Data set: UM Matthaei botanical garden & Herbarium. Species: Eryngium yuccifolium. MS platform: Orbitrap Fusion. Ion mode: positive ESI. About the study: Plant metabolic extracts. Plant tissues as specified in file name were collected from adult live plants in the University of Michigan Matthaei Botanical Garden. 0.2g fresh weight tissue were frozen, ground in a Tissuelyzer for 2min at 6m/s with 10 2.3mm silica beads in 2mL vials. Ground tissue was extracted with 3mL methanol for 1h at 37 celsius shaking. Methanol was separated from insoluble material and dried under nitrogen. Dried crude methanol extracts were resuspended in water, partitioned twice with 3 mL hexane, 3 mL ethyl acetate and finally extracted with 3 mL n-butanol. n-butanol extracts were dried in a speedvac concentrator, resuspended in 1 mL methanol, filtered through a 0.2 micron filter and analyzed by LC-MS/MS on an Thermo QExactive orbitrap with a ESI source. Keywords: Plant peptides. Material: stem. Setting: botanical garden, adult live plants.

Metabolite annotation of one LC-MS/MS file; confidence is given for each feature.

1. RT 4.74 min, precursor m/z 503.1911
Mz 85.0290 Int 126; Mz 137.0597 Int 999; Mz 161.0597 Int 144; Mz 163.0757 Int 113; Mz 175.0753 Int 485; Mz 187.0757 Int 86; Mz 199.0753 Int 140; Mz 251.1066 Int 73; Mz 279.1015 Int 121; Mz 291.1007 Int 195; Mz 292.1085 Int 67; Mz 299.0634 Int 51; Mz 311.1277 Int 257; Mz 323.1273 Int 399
The ion is C26H31O10+.
Peaks:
- 323.1273 = C20H19O4+
- 311.1277 = C19H19O4+
- 291.1007 = C19H15O3+
- 279.1015 = C18H15O3+
- 251.1066 = C17H15O2+
- 199.0753 = C13H11O2+
- 187.0757 = C12H11O2+
- 175.0753 = C11H11O2+
- 163.0757 = C10H11O2+
- 161.0597 = C10H9O2+
- 137.0597 = C8H9O2+
- 85.0290 = C4H5O2+

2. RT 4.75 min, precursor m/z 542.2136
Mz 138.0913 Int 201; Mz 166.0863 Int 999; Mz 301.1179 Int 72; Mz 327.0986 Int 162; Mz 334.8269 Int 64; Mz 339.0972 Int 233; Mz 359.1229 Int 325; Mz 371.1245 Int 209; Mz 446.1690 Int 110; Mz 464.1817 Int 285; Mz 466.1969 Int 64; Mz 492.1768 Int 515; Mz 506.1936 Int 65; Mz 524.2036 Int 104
Likely formula C27H31N3O9 ([M+H]+, ion C27H32N3O9+).
Peaks:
- 524.2036 = C27H30N3O8+ (H2O lost)
- 506.1936 = C27H28N3O7+ (2 H2O lost)
- 492.1768 = C26H26N3O7+ (CH6O2 lost)
- 466.1969 = C25H28N3O6+ (C2H4O3 lost)
- 464.1817 = C25H26N3O6+ (C2H6O3 lost)
- 446.1690 = C22H26N2O8+•
- 371.1245 = C19H19N2O6+
- 359.1229 = C18H19N2O6+
- 339.0972 = C18H15N2O5+
- 327.0986 = C17H15N2O5+
- 301.1179 = C16H17N2O4+
- 166.0863 = C9H12NO2+
- 138.0913 = C8H12NO+

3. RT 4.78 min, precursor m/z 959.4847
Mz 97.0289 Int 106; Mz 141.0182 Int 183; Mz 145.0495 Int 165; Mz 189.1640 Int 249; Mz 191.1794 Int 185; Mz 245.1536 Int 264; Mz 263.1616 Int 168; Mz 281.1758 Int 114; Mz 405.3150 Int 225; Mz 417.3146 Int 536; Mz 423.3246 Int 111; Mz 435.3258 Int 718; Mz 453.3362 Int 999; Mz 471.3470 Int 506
The ion is C47H75O20+.
Peaks:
- 471.3470 = C30H47O4+
- 453.3362 = C30H45O3+
- 435.3258 = C30H43O2+
- 423.3246 = C29H43O2+
- 417.3146 = C30H41O+
- 405.3150 = C29H41O+
- 281.1758 = C16H25O4+
- 245.1536 = C16H21O2+
- 191.1794 = C14H23+
- 189.1640 = C14H21+
- 145.0495 = C6H9O4+
- 141.0182 = C6H5O4+
- 97.0289 = C5H5O2+
